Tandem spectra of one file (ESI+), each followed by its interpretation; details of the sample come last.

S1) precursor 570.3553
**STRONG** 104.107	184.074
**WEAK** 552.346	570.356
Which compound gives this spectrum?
[M+H]+ of LPC 22:5, C30H52NO7P (rule-based lipid annotation). Double-bond position and branching are not determined. Observed at 417 s.
Peak assignments: 570.356 C30H53NO7P+ (precursor) | 552.346 C30H51NO6P+ (loss of H2O) | 184.074 C5H15NO4P+ | 104.107 C5H14NO+

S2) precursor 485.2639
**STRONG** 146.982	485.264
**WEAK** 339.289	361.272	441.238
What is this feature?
C23H43NaO7P+; most likely C23H43O7P as [M+Na]+. No structure assigned. Observed at 471 s.
Candidates for C23H43O7P [M+Na]+, with the chance of each: 17% CCCCCCCCC=CCCCCCCCC(=O)OCC(O)COP1(=O)OCCO1 (in silico) | 3% C=COP(=O)(O)OCC(O)COC(=O)CCCCCCCC=CCCCCCCCC (in silico) | 80% something else
Peak assignments: 485.264 C23H43NaO7P+ (precursor) | 441.238 C21H39NaO6P+ (loss of C2H4O) | 339.289 C21H39O3+ (loss of C2H4NaO4P) | 146.982 C2H5NaO4P+

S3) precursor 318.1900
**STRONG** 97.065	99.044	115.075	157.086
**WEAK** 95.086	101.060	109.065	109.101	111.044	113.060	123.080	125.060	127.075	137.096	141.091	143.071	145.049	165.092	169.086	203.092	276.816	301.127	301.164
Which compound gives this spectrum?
C15H28NO6+; most likely C15H24O6 as [M+NH4]+. No structure assigned. Observed at 574 s.
Peak assignments: 301.164 C15H25O6+ (loss of NH3) | 203.092 C9H15O5+ (loss of C6H13NO) | 169.086 C9H13O3+ (loss of C6H15NO3) | 165.092 C10H13O2+ (loss of C5H15NO4) | 157.086 C8H13O3+ (loss of C7H15NO3) | 145.049 C6H9O4+ (loss of C9H19NO2) | 141.091 C8H13O2+ (loss of C7H15NO4) | 127.075 C7H11O2+ (loss of C8H17NO4) | 125.060 C7H9O2+ (loss of C8H19NO4) | 123.080 C8H11O+ (loss of C7H17NO5) | 115.075 C6H11O2+ | 113.060 C6H9O2+ | 111.044 C6H7O2+ | 109.065 C7H9O+ | 101.060 C5H9O2+ | 99.044 C5H7O2+ | 97.065 C6H9O+ | 95.086 C7H11+

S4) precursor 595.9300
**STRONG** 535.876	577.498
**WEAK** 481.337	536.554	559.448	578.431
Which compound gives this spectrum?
Unknown. Observed at 529 s.

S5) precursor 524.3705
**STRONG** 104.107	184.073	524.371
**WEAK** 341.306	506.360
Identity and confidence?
LPC 18:0, C26H54NO7P, [M+H]+; lysophosphatidylcholine by its class-specific fragments. Branching and the place of the chain on the backbone are not determined. Observed at 553 s.
Peak assignments: 524.371 C26H55NO7P+ (precursor) | 506.360 C26H53NO6P+ (loss of H2O) | 184.073 C5H15NO4P+ | 104.107 C5H14NO+

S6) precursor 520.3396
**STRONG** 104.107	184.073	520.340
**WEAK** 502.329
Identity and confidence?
lysophosphatidylcholine; LPC 18:2; C26H50NO7P; [M+H]+. The chain is known only by its carbons and double bonds. Observed at 429 s.
Peak assignments: 520.340 C26H51NO7P+ (precursor) | 502.329 C26H49NO6P+ (loss of H2O) | 184.073 C5H15NO4P+ | 104.107 C5H14NO+

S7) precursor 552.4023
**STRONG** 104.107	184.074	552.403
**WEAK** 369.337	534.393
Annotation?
Fragments are those of a lysophosphatidylcholine. Mass fits LPC 20:0, C28H58NO7P, as [M+H]+. Observed at 668 s.
Peak assignments: 552.403 C28H59NO7P+ (precursor) | 534.393 C28H57NO6P+ (loss of H2O) | 184.074 C5H15NO4P+ | 104.107 C5H14NO+

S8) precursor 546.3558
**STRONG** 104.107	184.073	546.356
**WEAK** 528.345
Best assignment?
Lipid: LPC 20:3 (C28H52NO7P, [M+H]+). Observed at 436 s.
Peak assignments: 546.356 C28H53NO7P+ (precursor) | 528.345 C28H51NO6P+ (loss of H2O) | 184.073 C5H15NO4P+ | 104.107 C5H14NO+

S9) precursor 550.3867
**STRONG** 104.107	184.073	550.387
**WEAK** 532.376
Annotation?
Lipid: LPC 20:1 (C28H56NO7P, [M+H]+). The chain is known only by its carbons and double bonds. Observed at 561 s.
Peak assignments: 550.387 C28H57NO7P+ (precursor) | 532.376 C28H55NO6P+ (loss of H2O) | 184.073 C5H15NO4P+ | 104.107 C5H14NO+

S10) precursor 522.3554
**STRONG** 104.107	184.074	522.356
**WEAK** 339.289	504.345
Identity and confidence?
lysophosphatidylcholine; LPC 18:1; C26H52NO7P; [M+H]+. Observed at 468 s.
Peak assignments: 522.356 C26H53NO7P+ (precursor) | 504.345 C26H51NO6P+ (loss of H2O) | 184.074 C5H15NO4P+ | 104.107 C5H14NO+

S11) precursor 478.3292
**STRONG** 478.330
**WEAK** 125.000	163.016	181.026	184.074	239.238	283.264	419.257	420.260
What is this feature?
The ion is C24H49NO6P+. Observed at 454 s.
Peak assignments: 478.330 C24H49NO6P+ (precursor) | 419.257 C21H40O6P+ (loss of C3H9N) | 184.074 C5H15NO4P+ | 181.026 C5H10O5P+ | 163.016 C5H8O4P+ | 125.000 C2H6O4P+

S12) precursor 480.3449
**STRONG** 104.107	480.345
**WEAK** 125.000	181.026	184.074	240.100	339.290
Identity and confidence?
C24H51NO6P+; most likely C24H50NO6P as [M+H]+. No structure assigned. Likely class: Glycerophospholipids. Observed at 490 s.
Peak assignments: 480.345 C24H51NO6P+ (precursor) | 339.290 C21H39O3+ (loss of C3H12NO3P) | 240.100 C8H19NO5P+ | 184.074 C5H15NO4P+ | 181.026 C5H10O5P+ | 125.000 C2H6O4P+ | 104.107 C5H14NO+

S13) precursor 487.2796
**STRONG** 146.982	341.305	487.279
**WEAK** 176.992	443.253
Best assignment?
C23H45NaO7P+; most likely C23H45O7P as [M+Na]+. No structure assigned. Observed at 552 s.
Candidates for C23H45O7P [M+Na]+, with the chance of each: 19% CCCCCCCCCCCCCCCCCC(=O)OCC(O)COP1(=O)OCCO1 (in silico) | 81% something else
Peak assignments: 487.279 C23H45NaO7P+ (precursor) | 443.253 C21H41NaO6P+ (loss of C2H4O) | 341.305 C21H41O3+ (loss of C2H4NaO4P) | 146.982 C2H5NaO4P+

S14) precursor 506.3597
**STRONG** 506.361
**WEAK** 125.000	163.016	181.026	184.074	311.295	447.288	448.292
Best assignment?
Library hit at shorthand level: LPC O-18:2 | C26H52NO6P | [M+H]+. The chain is known only by its carbons and double bonds. Belongs to ether lysophosphatidylcholine. Observed at 549 s.
Peak assignments: 506.361 C26H53NO6P+ (precursor) | 447.288 C23H44O6P+ (loss of C3H9N) | 184.074 C5H15NO4P+ | 181.026 C5H10O5P+ | 163.016 C5H8O4P+ | 125.000 C2H6O4P+

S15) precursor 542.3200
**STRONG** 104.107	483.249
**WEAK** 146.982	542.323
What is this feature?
C26H50NNaO7P+; most likely C26H50NO7P as [M+Na]+. No structure assigned. Likely class: Glycerophospholipids. Observed at 410 s.
Peak assignments: 542.323 C26H50NNaO7P+ (precursor) | 483.249 C23H41NaO7P+ (loss of C3H9N) | 146.982 C2H5NaO4P+ | 104.107 C5H14NO+

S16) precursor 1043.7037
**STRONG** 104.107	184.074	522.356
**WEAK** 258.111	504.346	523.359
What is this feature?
The ion is C52H105N2O14P2+. Likely class: Glycerophospholipids. Observed at 469 s.
Peak assignments: 184.074 C5H15NO4P+ | 104.107 C5H14NO+

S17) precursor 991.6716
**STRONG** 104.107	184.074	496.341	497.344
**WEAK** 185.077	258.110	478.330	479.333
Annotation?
The ion is C48H101N2O14P2+. Likely class: Glycerophospholipids. Observed at 453 s.
Peak assignments: 184.074 C5H15NO4P+ | 104.107 C5H14NO+

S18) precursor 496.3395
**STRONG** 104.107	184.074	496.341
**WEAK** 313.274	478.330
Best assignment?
[M+H]+ of LPC 16:0, C24H50NO7P (rule-based lipid annotation). Observed at 453 s.
Peak assignments: 496.341 C24H51NO7P+ (precursor) | 478.330 C24H49NO6P+ (loss of H2O) | 184.074 C5H15NO4P+ | 104.107 C5H14NO+

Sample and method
Acquired on: LTQ Velos ETD
Run type: pooled QC
Method: LC-MS/MS lipidomics, positive mode
Dataset: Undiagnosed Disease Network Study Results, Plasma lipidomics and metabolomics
